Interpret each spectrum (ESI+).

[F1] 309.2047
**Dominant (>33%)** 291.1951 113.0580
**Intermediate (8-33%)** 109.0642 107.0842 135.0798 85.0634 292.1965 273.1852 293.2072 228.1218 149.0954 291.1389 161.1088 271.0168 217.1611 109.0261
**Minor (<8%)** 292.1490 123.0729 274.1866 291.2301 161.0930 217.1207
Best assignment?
The ion is C18H29O4+. (p = 0.91). RT 5.4 min.
Peaks: 85.0634 = C5H9O+ | 107.0842 = C8H11+ | 109.0642 = C7H9O+ | 113.0580 = C6H9O2+ loss of C12H20O2 | 135.0798 = C9H11O+ loss of C9H18O3 | 149.0954 = C10H13O+ loss of C8H16O3 | 273.1852 = C18H25O2+ loss of 2 H2O | 291.1951 = C18H27O3+ loss of H2O

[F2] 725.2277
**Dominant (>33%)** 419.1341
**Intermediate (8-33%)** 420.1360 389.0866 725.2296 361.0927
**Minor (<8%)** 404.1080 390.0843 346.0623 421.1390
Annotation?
Ion C33H41O18+, likely [M+H]+ of C33H40O18; structure open. Class: Flavonoids. (p = 0.98). RT 4.1 min.
Candidates for C33H40O18 [M+H]+, with the chance of each: Natsudaidain 3-(4-O-3-hydroxy-3-methylglutaroylglucoside), COc1ccc(-c2oc3c(OC)c(OC)c(OC)c(OC)c3c(=O)c2OC2OC(CO)C(OC(=O)CC(C)(O)CC(=O)O)C(O)C2O)cc1OC, p=43% | COc1ccc(-c2oc3c(OC)c(OC)c(OC)c(OC)c3c(=O)c2OC2OC(COC(=O)CC(C)(O)CC(=O)O)C(O)C(O)C2O)cc1OC, p=36% | not listed, p=21%
Peaks: 361.0927 = C18H17O8+ | 389.0866 = C19H17O9+ | 419.1341 = C21H23O9+ | 725.2296 = precursor

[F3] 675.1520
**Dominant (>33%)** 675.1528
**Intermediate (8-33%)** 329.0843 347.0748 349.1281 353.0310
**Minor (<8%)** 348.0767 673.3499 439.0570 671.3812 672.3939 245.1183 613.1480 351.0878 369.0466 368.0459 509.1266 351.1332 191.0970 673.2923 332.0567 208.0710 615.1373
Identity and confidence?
Ion C29H32NaO17+, likely [M+Na]+ of C29H32O17; structure open. (p = 0.95). RT 2.9 min.
Candidates for C29H32O17 [M+Na]+, with the chance of each: COc1cc(-c2oc3c(OC)c(O)cc(O)c3c(=O)c2OC2OC(COC(=O)CC(C)(O)CC(=O)O)C(O)C(O)C2O)ccc1O, p=43% | not listed, p=57%
Peaks: 349.1281 = C18H21O7+ | 369.0466 = C15H13O11+ | 613.1480 = C28H30NaO14+ loss of CH2O3 | 675.1528 = precursor

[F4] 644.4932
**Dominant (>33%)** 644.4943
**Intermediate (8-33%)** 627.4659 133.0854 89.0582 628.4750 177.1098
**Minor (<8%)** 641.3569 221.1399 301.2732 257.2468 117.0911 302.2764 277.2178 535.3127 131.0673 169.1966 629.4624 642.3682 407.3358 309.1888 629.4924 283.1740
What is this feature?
Ion C32H70NO11+, likely [M+NH4]+ of C32H66O11; structure open. Class: Organooxygen compounds. (p = 0.92). RT 8.4 min.
Candidates for C32H66O11 [M+NH4]+, with the chance of each: CCCCCCCCCCCCOCCOCCOCCOCCOCCOCCOCCOCCOCCOCCO, p=51% | not listed, p=49%
Peaks: 89.0582 = C4H9O2+ | 117.0911 = C6H13O2+ | 133.0854 = C6H13O3+ | 221.1399 = C13H19NO2+• | 257.2468 = C16H33O2+ | 283.1740 = C12H27O7+ | 301.2732 = C18H37O3+ | 309.1888 = C14H29O7+ | 407.3358 = C22H47O6+ | 627.4659 = C32H67O11+ loss of NH3 | 644.4943 = precursor

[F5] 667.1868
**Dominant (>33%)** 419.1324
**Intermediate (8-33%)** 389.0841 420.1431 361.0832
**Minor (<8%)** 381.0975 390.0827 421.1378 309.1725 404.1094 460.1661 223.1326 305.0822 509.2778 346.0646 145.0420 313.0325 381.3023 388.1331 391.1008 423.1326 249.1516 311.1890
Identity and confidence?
Ion C30H35O17+, likely [M+H]+ of C30H34O17; structure open. Class: Flavonoids. (p = 0.92). RT 4.1 min.
Peaks: 223.1326 = C13H19O3+ | 361.0832 = C25H13O3+ | 381.0975 = C21H17O7+ | 389.0841 = C19H17O9+ | 419.1324 = C21H23O9+

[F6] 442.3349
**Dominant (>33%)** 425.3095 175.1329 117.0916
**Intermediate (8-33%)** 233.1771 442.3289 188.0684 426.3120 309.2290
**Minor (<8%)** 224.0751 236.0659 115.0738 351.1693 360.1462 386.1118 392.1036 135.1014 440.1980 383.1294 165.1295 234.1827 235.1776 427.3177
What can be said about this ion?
The ion is C21H48NO8+. Class: Organooxygen compounds. (p = 0.98). RT 4.2 min.
Peaks: 115.0738 = C6H11O2+ | 117.0916 = C6H13O2+ | 135.1014 = C6H15O3+ | 175.1329 = C9H19O3+ | 233.1771 = C15H23NO+• | 309.2290 = C18H31NO3+• | 425.3095 = C21H45O8+ loss of NH3

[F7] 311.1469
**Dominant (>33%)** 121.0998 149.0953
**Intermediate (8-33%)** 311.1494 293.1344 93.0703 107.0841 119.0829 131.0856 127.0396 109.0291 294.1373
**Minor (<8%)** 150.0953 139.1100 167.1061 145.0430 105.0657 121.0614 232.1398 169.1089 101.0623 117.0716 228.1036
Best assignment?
The ion is C16H23O6+. (p = 1.00). RT 3.1 min.
Peaks: 93.0703 = C7H9+ | 107.0841 = C8H11+ | 109.0291 = C6H5O2+ | 121.0998 = C9H13+ loss of C7H10O6 | 127.0396 = C6H7O3+ loss of C10H16O3 | 131.0856 = C10H11+ loss of C6H12O6 | 139.1100 = C9H15O+ loss of C7H8O5 | 149.0953 = C10H13O+ loss of C6H10O5 | 167.1061 = C10H15O2+ loss of C6H8O4 | 311.1494 = precursor

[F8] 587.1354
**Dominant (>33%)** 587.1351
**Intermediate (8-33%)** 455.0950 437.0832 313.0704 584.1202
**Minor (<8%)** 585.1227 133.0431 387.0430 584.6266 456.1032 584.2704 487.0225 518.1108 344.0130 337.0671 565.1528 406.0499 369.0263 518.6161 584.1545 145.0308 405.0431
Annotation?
The ion is C26H28NaO14+. (p = 0.95). RT 2.2 min.
Peaks: 313.0704 = C17H13O6+ | 587.1351 = precursor

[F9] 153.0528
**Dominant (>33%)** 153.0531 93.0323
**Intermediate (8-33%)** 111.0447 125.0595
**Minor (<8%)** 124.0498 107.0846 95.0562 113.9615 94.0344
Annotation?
[M+H]+ of C8H8O3: Vanillin, COc1cc(C=O)ccc1O. Class: Phenols. (p = 0.92). RT 1.9 min.
Candidates for C8H8O3 [M+H]+, with the chance of each: Vanillin, COc1cc(C=O)ccc1O, p=92% | not listed, p=8%
Peaks: 93.0323 = C6H5O+ loss of C2H4O2 | 111.0447 = C6H7O2+ loss of C2H2O | 125.0595 = C7H9O2+ loss of CO | 153.0531 = precursor

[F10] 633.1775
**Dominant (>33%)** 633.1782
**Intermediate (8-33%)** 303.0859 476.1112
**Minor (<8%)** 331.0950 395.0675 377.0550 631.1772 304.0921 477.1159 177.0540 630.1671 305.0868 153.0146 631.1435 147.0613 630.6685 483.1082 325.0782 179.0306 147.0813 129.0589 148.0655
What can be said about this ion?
The ion is C28H34NaO15+. (p = 0.93). RT 2.7 min.
Candidates for C28H34O15 [M+Na]+, with the chance of each: Hesperidin, COc1ccc(C2CC(=O)c3c(O)cc(OC4OC(COC5OC(C)C(O)C(O)C5O)C(O)C(O)C4O)cc3O2)cc1O, p=10% | Clematin, COc1cc(C2CC(=O)c3c(O)cc(OC4OC(COC5OC(C)C(O)C(O)C5O)C(O)C(O)C4O)cc3O2)ccc1O, p=4% | Neohesperidin, COc1ccc(C2CC(=O)c3c(O)cc(OC4OC(CO)C(O)C(O)C4OC4OC(C)C(O)C(O)C4O)cc3O2)cc1O, p=3% | not listed, p=83%
Peaks: 153.0146 = C5H6NaO4+ | 177.0540 = C10H9O3+ | 179.0306 = C7H8NaO4+ | 303.0859 = C16H15O6+ | 305.0868 = C12H17O9+ | 633.1782 = precursor

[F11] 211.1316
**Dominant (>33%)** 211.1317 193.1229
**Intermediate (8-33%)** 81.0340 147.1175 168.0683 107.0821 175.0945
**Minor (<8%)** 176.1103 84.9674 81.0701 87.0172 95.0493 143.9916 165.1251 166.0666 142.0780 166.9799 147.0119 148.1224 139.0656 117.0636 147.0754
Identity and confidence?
The ion is C12H19O3+. (p = 0.96). RT 5.0 min.
Peaks: 81.0340 = C5H5O+ loss of C7H14O2 | 81.0701 = C6H9+ loss of C6H10O3 | 95.0493 = C6H7O+ loss of C6H12O2 | 142.0780 = C11H10+• | 147.1175 = C11H15+ loss of CH2O2 + H2O | 193.1229 = C12H17O2+ loss of H2O | 211.1317 = precursor

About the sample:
Source: Citrus sinensis
Mass spectrometer: maXis 4G
Study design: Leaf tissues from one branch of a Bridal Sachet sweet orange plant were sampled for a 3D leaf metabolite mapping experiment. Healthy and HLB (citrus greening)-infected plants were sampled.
Extract: ethanol (100%)
Material: leaf
Project: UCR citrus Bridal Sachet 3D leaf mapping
